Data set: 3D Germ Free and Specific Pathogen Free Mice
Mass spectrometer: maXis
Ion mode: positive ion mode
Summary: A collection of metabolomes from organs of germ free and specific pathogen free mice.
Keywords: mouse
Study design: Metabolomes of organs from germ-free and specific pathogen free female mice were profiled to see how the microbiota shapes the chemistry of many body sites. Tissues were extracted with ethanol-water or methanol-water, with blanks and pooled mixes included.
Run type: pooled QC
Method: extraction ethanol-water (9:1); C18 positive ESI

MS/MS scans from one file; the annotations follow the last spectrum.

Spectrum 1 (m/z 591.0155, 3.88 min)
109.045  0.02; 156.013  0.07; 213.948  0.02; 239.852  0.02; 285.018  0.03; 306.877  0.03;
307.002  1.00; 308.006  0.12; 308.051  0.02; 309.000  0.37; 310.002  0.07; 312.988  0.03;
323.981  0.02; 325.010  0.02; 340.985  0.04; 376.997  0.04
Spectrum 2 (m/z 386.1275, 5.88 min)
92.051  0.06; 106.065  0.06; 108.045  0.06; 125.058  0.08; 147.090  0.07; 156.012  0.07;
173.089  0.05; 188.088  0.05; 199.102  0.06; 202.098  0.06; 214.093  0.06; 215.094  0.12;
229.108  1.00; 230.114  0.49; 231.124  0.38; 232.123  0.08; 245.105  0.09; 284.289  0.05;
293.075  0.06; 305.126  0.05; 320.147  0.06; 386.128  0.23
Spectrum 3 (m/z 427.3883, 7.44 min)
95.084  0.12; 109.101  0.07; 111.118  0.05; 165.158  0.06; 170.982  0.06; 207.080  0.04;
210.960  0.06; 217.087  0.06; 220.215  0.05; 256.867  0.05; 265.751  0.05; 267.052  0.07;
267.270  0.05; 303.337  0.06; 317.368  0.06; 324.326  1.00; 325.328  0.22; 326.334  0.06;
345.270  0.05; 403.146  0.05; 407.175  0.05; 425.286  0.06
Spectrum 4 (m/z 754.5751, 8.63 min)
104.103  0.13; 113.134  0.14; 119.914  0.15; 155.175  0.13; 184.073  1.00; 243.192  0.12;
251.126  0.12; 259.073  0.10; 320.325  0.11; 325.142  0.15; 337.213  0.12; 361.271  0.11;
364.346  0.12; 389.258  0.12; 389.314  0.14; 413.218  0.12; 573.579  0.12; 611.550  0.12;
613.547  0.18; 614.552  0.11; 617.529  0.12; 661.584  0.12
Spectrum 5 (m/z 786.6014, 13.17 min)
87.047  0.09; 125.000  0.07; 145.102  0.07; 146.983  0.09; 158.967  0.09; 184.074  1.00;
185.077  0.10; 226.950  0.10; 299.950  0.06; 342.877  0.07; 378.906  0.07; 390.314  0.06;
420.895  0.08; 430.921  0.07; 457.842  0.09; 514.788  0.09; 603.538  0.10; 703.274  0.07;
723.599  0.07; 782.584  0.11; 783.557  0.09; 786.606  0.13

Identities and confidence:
1 (591.0155): Composition C20H18Cl2N8NaO4S2+; not identified further. Likely class: Benzene and substituted derivatives. Confidence 0.97.
2 (386.1275): Ion C18H20N5O3S+, likely [M+H]+ of C18H19N5O3S; structure open.
Assigned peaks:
106.065 = C7H8N+
108.045 = C6H6NO+
156.012 = C6H6NO2S+
199.102 = C8H15N4S+
202.098 = C11H12N3O+
214.093 = C7H12N5O3+
215.094 = C11H11N4O+
229.108 = C12H13N4O+
231.124 = C12H15N4O+
293.075 = C17H13N2OS+ loss of CH7N3O2
386.128 = precursor
3 (427.3883): Ion C25H51N2O3+, likely [M+H]+ of C25H50N2O3; structure open. Likely class: Carboxylic acids and derivatives.
Structure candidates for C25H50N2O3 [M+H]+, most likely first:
carboxymethyl-dimethyl-[3-(octadecanoylamino)propyl]azanium, CCCCCCCCCCCCCCCCCC(=O)NCCC[N+](C)(C)CC(=O)[O-] 0.38
CC(C)CCCCCCCCCCCCCCC(=O)NCCC[N+](C)(C)CC(=O)[O-] 0.05
none of these 0.57
Assigned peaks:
109.101 = C8H13+
111.118 = C8H15+
324.326 = C21H42NO+
4 (754.5751): Ion formula probably C43H81NO7P+. Likely class: Glycerophospholipids.
Assigned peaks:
184.073 = C5H15NO4P+
251.126 = C14H19O4+
259.073 = C11H16O5P+
337.213 = C16H34O5P+
389.258 = C23H35NO4+•
611.550 = C38H76O3P+
614.552 = C40H72NO3+
617.529 = C36H74O5P+
5 (786.6014): Composition C44H85NO8P+; not identified further. Confidence 1.00.
Assigned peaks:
125.000 = C2H6O4P+
145.102 = C11H13+
184.074 = C5H15NO4P+
786.606 = precursor
